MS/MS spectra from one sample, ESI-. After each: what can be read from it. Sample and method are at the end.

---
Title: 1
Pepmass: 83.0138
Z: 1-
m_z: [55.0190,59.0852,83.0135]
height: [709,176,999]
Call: Composition C4H3O2-; not identified further. May be an in-source fragment. RT 2.3 min. CE 40.
Peak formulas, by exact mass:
  55.0190: C3H3O- (loss of CO)
  83.0135: C4H3O2- precursor

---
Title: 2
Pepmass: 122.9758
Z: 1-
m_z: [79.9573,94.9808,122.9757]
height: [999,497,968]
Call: C2H3O4S-; most likely C2H4O4S as [M-H]-. No structure assigned. Class: Organic sulfonic acids and derivatives. RT 1.7 min. CE 40.
Ranked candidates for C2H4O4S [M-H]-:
  Sulfoacetaldehyde, O=CCS(=O)(=O)O, p=0.48
  oxirane-2-sulfonic acid, O=S(=O)(O)C1CO1, p=0.04
  other, p=0.48
Peak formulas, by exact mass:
  94.9808: CH3O3S- (loss of CO)
  122.9757: C2H3O4S- precursor

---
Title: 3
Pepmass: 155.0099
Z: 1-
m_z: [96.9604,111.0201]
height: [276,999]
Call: C5H3N2O4-; most likely C5H4N2O4 as [M-H]-. No structure assigned. RT 2.5 min. CE 30.
Ranked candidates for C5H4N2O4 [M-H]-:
  Orotic acid, O=C(O)c1cc(O)nc(O)n1, p=0.16
  2,4-dihydroxypyrimidine-5-carboxylic acid, O=C(O)c1c[nH]c(=O)[nH]c1=O, p=0.05
  1H-pyrazole-3,5-dicarboxylic acid, O=C(O)c1cc(C(=O)O)[nH]n1, p=0.04
  other, p=0.75
Peak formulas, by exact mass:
  111.0201: C4H3N2O2- (loss of CO2)

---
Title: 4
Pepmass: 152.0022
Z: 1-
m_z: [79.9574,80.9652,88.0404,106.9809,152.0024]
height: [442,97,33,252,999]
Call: C3H6NO4S-; most likely C3H7NO4S as [M-H]-. No structure assigned. Class: Organic sulfonic acids and derivatives. RT 2.7 min. CE 40.
Ranked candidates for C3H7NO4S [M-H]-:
  2-formamidoethanesulfonic acid, O=CNCCS(=O)(=O)O (in silico), p=0.19
  other, p=0.81
Peak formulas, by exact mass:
  80.9652: HO3S- (loss of C3H5NO)
  88.0404: C3H6NO2- (loss of O2S)
  106.9809: C2H3O3S- (loss of CH3NO)
  152.0024: C3H6NO4S- precursor

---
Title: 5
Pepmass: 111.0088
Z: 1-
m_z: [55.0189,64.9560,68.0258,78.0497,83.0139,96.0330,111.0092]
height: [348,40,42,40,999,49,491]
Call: C5H3O3-; most likely C5H4O3 as [M-H]-. No structure assigned. RT 2.4 min. CE 30.
Ranked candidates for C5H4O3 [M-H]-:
  3-hydroxy-2H-pyran-2-one, O=c1occcc1O, p=0.13
  2-hydroxyfuran-3-carbaldehyde, O=Cc1ccoc1O, p=0.06
  5-hydroxyfuran-2-carbaldehyde, O=Cc1ccc(O)o1, p=0.06
  3-hydroxyfuran-2-carbaldehyde, O=Cc1occc1O, p=0.04
  5-hydroxycyclopent-3-ene-1,2-dione, O=C1C=CC(O)C1=O (in silico), p=0.04
  other, p=0.67
Peak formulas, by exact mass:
  55.0189: C3H3O- (loss of C2O2)
  83.0139: C4H3O2- (loss of CO)
  111.0092: C5H3O3- precursor

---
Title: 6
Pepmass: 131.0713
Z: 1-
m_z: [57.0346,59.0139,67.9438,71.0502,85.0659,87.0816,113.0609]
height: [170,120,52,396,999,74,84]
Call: Composition C6H11O3-; not identified further. RT 2.5 min. CE 40.
Peak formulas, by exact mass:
  57.0346: C3H5O- (loss of C3H6O2)
  59.0139: C2H3O2- (loss of C4H8O)
  71.0502: C4H7O- (loss of C2H4O2)
  85.0659: C5H9O- (loss of CH2O2)
  87.0816: C5H11O- (loss of CO2)
  113.0609: C6H9O2- (loss of H2O)

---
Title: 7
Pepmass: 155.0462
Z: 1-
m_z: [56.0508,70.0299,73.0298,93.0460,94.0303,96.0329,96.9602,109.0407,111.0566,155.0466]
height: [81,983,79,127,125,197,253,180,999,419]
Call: Composition C6H7N2O3-; not identified further. RT 2.3 min. CE 40.
Peak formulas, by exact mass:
  56.0508: C3H6N- (loss of C3HNO3)
  70.0299: C3H4NO- (loss of C3H3NO2)
  73.0298: C3H5O2- (loss of C3H2N2O)
  93.0460: C5H5N2- (loss of CH2O3)
  94.0303: C5H4NO- (loss of CH3NO2)
  96.0329: C4H4N2O-•
  109.0407: C5H5N2O- (loss of CH2O2)
  111.0566: C5H7N2O- (loss of CO2)
  155.0466: C6H7N2O3- precursor

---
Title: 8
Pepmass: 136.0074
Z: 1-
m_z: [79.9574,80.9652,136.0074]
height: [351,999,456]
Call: C3H6NO3S-; most likely C3H7NO3S as [M-H]-. No structure assigned. RT 1.8 min. CE 40.
Ranked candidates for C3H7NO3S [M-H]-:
  3-iminopropane-1-sulfonic acid, N=CCCS(=O)(=O)O, p=0.17
  (ethenylamino)methanesulfonic acid, C=CNCS(=O)(=O)O, p=0.17
  1-aminoprop-2-ene-1-sulfonic acid, C=CC(N)S(=O)(=O)O, p=0.06
  other, p=0.60
Peak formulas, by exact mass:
  80.9652: HO3S- (loss of C3H5N)
  136.0074: C3H6NO3S- precursor

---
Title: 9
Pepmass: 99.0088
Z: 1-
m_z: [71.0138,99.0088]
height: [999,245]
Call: C4H3O3-; most likely C4H4O3 as [M-H]-. No structure assigned. RT 1.7 min. CE 40.
Peak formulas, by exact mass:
  71.0138: C3H3O2- (loss of CO)
  99.0088: C4H3O3- precursor

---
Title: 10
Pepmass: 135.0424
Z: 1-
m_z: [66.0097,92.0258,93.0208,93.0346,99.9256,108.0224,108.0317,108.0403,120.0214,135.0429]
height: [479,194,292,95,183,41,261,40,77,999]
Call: C4H3N6-; most likely C4H4N6 as [M-H]-. No structure assigned. RT 2.7 min. CE 40.

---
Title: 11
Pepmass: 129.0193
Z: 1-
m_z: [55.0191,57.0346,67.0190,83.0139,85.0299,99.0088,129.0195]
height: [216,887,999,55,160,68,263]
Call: Composition C5H5O4-; not identified further. RT 1.6 min. CE 50.
Peak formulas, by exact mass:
  55.0191: C3H3O- (loss of C2H2O3)
  57.0346: C3H5O- (loss of C2O3)
  67.0190: C4H3O- (loss of CH2O3)
  83.0139: C4H3O2- (loss of CH2O2)
  85.0299: C4H5O2- (loss of CO2)
  99.0088: C4H3O3- (loss of CH2O)
  129.0195: C5H5O4- precursor

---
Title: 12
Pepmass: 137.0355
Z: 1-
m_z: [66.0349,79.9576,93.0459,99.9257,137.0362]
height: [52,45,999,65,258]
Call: C6H5N2O2-; most likely C6H6N2O2 as [M-H]-. No structure assigned. RT 2.5 min. CE 40.
Ranked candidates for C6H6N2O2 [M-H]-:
  2-aminonicotinic acid, Nc1ncccc1C(=O)O, p=0.25
  Urocanic acid, O=C(O)C=Cc1cnc[nH]1, p=0.06
  4-aminonicotinic acid, Nc1ccncc1C(=O)O, p=0.05
  other, p=0.64
Peak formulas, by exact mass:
  66.0349: C4H4N- (loss of C2HNO2)
  93.0459: C5H5N2- (loss of CO2)
  137.0362: C6H5N2O2- precursor

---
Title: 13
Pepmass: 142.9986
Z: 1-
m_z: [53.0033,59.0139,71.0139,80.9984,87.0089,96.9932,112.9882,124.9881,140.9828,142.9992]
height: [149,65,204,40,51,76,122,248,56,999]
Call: Composition C5H3O5-; not identified further. RT 2.2 min. CE 40.
Peak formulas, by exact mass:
  53.0033: C3HO- (loss of C2H2O4)
  59.0139: C2H3O2- (loss of C3O3)
  71.0139: C3H3O2- (loss of C2O3)
  80.9984: C4HO2- (loss of CH2O3)
  87.0089: C3H3O3- (loss of C2O2)
  96.9932: C4HO3- (loss of CH2O2)
  112.9882: C4HO4- (loss of CH2O)
  142.9992: C5H3O5- precursor

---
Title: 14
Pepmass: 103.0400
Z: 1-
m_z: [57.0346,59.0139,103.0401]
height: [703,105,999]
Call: Composition C4H7O3-; not identified further. RT 2.2 min. CE 40.
Peak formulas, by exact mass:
  57.0346: C3H5O- (loss of CH2O2)
  59.0139: C2H3O2- (loss of C2H4O)
  103.0401: C4H7O3- precursor

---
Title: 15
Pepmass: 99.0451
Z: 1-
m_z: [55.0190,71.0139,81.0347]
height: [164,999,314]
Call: C5H7O2-; most likely C5H8O2 as [M-H]-. No structure assigned. RT 2.3 min. CE 40.
Ranked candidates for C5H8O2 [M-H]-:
  Gamma-Valerolactone, CC1CCC(=O)O1, p=0.25
  2(3H)-Furanone, dihydro-3-methyl-, (R)-, CC1CCOC1=O, p=0.04
  other, p=0.71
Peak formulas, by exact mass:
  55.0190: C3H3O- (loss of C2H4O)
  71.0139: C3H3O2- (loss of C2H4)
  81.0347: C5H5O- (loss of H2O)

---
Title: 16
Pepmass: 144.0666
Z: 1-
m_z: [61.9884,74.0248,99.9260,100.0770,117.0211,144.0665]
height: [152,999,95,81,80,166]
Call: Composition C6H10NO3-; not identified further. Class: Carboxylic acids and derivatives. RT 2.0 min. CE 40.
Peak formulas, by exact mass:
  74.0248: C2H4NO2- (loss of C4H6O)
  100.0770: C5H10NO- (loss of CO2)
  144.0665: C6H10NO3- precursor

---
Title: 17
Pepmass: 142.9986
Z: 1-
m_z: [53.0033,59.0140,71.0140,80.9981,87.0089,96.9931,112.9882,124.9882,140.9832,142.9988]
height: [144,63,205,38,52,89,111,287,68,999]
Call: Composition C5H3O5-; not identified further. RT 1.7 min. CE 40.
Peak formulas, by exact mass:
  53.0033: C3HO- (loss of C2H2O4)
  59.0140: C2H3O2- (loss of C3O3)
  71.0140: C3H3O2- (loss of C2O3)
  80.9981: C4HO2- (loss of CH2O3)
  87.0089: C3H3O3- (loss of C2O2)
  96.9931: C4HO3- (loss of CH2O2)
  112.9882: C4HO4- (loss of CH2O)
  142.9988: C5H3O5- precursor

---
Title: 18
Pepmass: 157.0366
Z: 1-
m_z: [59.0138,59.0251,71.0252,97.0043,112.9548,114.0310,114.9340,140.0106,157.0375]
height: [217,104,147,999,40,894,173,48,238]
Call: C4H6N4O3, seen as [M-H]-. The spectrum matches Allantoin, N(C(=N)O)C1N=C(O)N=C1O (MSI level 2). The isomer allantonin (NC(=O)Nc1[nH]c(=O)[nH]c1O) fits about as well. Class: Organoheterocyclic compounds / Azoles. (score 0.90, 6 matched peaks). RT 2.4 min. CE 40.
Peak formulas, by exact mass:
  71.0252: C2H3N2O- (loss of C2H2N2O2)
  97.0043: C3HN2O2- (loss of CH4N2O)
  114.0310: C3H4N3O2- (loss of HNCO)
  140.0106: C4H2N3O3- (loss of NH3)
  157.0375: C4H5N4O3- precursor

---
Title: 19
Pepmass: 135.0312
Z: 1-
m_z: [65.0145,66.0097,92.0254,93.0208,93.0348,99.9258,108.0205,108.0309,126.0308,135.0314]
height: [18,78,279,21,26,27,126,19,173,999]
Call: Composition C5H3N4O-; not identified further. RT 2.0 min. CE 40.
Peak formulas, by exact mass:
  65.0145: C3HN2- (loss of C2H2N2O)
  92.0254: C4H2N3- (loss of HNCO)
  108.0205: C4H2N3O- (loss of HCN)
  135.0314: C5H3N4O- precursor

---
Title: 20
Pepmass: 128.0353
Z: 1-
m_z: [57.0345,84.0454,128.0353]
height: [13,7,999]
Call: Composition C5H6NO3-; not identified further. RT 2.7 min. CE 20.
Peak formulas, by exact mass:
  57.0345: C3H5O- (loss of C2HNO2)
  84.0454: C4H6NO- (loss of CO2)
  128.0353: C5H6NO3- precursor

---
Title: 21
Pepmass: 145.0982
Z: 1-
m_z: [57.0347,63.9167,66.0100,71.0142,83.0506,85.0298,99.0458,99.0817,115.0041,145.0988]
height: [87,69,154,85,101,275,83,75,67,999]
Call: Composition C6H13N2O2-; not identified further. RT 2.2 min. CE 30.
Peak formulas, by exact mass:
  57.0347: C3H5O- (loss of C3H8N2O)
  71.0142: C3H3O2- (loss of C3H10N2)
  83.0506: C5H7O- (loss of CH6N2O)
  85.0298: C4H5O2- (loss of C2H8N2)
  99.0458: C5H7O2- (loss of CH6N2)
  145.0988: C6H13N2O2- precursor

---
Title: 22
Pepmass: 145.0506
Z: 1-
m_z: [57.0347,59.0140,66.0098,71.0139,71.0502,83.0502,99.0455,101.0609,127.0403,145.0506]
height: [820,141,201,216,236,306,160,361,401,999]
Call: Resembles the [M-H]- spectrum of 3-Hydroxyglutaric acid (O=C(O)CC(O)CC(=O)O, m/z 147.0299); the precursor differs by +CH2 -O. (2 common, 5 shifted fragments) That gives C6H10O4 ([M-H]-). The scaffold is a hypothesis. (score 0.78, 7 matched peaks). RT 2.6 min. CE 40.
Peak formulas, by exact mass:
  57.0347: C3H5O- (loss of C3H4O3)
  59.0140: C2H3O2- (loss of C4H6O2)
  83.0502: C5H7O- (loss of CH2O3)
  99.0455: C5H7O2- (loss of CH2O2)
  101.0609: C5H9O2- (loss of CO2)
  127.0403: C6H7O3- (loss of H2O)
  145.0506: C6H9O4- precursor

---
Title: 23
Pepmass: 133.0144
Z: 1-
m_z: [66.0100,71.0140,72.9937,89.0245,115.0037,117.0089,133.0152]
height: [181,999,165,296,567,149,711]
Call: Composition C4H5O5-; not identified further. RT 2.4 min. CE 40.
Peak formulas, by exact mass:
  71.0140: C3H3O2- (loss of CH2O3)
  72.9937: C2HO3- (loss of C2H4O2)
  89.0245: C3H5O3- (loss of CO2)
  115.0037: C4H3O4- (loss of H2O)
  133.0152: C4H5O5- precursor

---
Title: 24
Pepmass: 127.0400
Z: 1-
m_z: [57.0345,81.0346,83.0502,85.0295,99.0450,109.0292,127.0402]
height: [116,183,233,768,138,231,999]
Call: Composition C6H7O3-; not identified further. RT 1.9 min. CE 40.
Peak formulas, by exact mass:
  57.0345: C3H5O- (loss of C3H2O2)
  81.0346: C5H5O- (loss of CH2O2)
  83.0502: C5H7O- (loss of CO2)
  85.0295: C4H5O2- (loss of C2H2O)
  99.0450: C5H7O2- (loss of CO)
  109.0292: C6H5O2- (loss of H2O)
  127.0402: C6H7O3- precursor

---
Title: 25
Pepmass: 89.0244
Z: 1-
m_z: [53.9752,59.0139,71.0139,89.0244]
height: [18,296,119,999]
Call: C3H5O3-; most likely C3H6O3 as [M-H]-. No structure assigned. RT 1.8 min. CE 30.
Ranked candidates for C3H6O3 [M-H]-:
  cyclopropane-1,1,2-triol, OC1CC1(O)O, p=0.18
  Dihydroxyacetone, O=C(CO)CO, p=0.15
  3-(hydroxymethyl)oxiran-2-ol, OCC1OC1O, p=0.13
  other, p=0.54
Peak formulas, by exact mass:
  59.0139: C2H3O2- (loss of CH2O)
  71.0139: C3H3O2- (loss of H2O)
  89.0244: C3H5O3- precursor

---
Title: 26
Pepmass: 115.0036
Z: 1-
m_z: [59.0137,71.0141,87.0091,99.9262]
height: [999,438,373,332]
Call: C4H3O4-; most likely C4H4O4 as [M-H]-. No structure assigned. RT 2.8 min. CE 10.
Ranked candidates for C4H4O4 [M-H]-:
  Formylpyruvate, O=CCC(=O)C(=O)O, p=0.14
  formyl 2-hydroxyprop-2-enoate, C=C(O)C(=O)OC=O, p=0.14
  other, p=0.72
Peak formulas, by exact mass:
  59.0137: C2H3O2- (loss of C2O2)
  71.0141: C3H3O2- (loss of CO2)
  87.0091: C3H3O3- (loss of CO)

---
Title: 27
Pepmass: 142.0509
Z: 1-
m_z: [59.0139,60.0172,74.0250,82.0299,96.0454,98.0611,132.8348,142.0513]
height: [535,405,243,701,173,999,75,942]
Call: Composition C6H8NO3-; not identified further. Class: Carboxylic acids and derivatives. RT 2.2 min. CE 40.
Peak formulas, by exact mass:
  59.0139: C2H3O2- (loss of C4H5NO)
  74.0250: C2H4NO2- (loss of C4H4O)
  82.0299: C4H4NO- (loss of C2H4O2)
  96.0454: C5H6NO- (loss of CH2O2)
  98.0611: C5H8NO- (loss of CO2)
  142.0513: C6H8NO3- precursor

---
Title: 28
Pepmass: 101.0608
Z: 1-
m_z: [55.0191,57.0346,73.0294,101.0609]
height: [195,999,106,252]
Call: C5H9O2-; most likely C5H10O2 as [M-H]-. No structure assigned. RT 2.4 min. CE 50.
Ranked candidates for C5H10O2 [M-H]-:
  isovalerate, CC(C)CC(=O)O, p=0.25
  2-methylbutanoate, CCC(C)C(=O)O, p=0.17
  other, p=0.58
Peak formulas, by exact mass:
  55.0191: C3H3O- (loss of C2H6O)
  57.0346: C3H5O- (loss of C2H4O)
  73.0294: C3H5O2- (loss of C2H4)
  101.0609: C5H9O2- precursor

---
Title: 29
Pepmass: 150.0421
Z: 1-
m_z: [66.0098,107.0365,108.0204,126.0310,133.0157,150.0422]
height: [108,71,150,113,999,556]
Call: Neutral formula C5H5N5O ([M-H]-); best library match guanine, SMILES Nc1nc(=O)c2[nH]cnc2[nH]1. Stereochemistry is not determined. Compound class: Organoheterocyclic compounds / Imidazopyrimidines. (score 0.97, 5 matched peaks). RT 2.1 min. CE 40.
Peak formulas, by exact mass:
  107.0365: C4H3N4- (loss of HNCO)
  108.0204: C4H2N3O- (loss of CH2N2)
  150.0422: C5H4N5O- precursor

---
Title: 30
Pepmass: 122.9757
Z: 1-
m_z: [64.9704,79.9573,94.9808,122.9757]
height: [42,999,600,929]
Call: Composition C2H3O4S-; not identified further. Class: Organic sulfonic acids and derivatives. RT 2.4 min. CE 40.
Peak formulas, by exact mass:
  64.9704: HO2S- (loss of C2H2O2)
  94.9808: CH3O3S- (loss of CO)
  122.9757: C2H3O4S- precursor

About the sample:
Mass spectrometer: Thermo Orbitrap Exploris 120
Run type: pooled QC
Sample: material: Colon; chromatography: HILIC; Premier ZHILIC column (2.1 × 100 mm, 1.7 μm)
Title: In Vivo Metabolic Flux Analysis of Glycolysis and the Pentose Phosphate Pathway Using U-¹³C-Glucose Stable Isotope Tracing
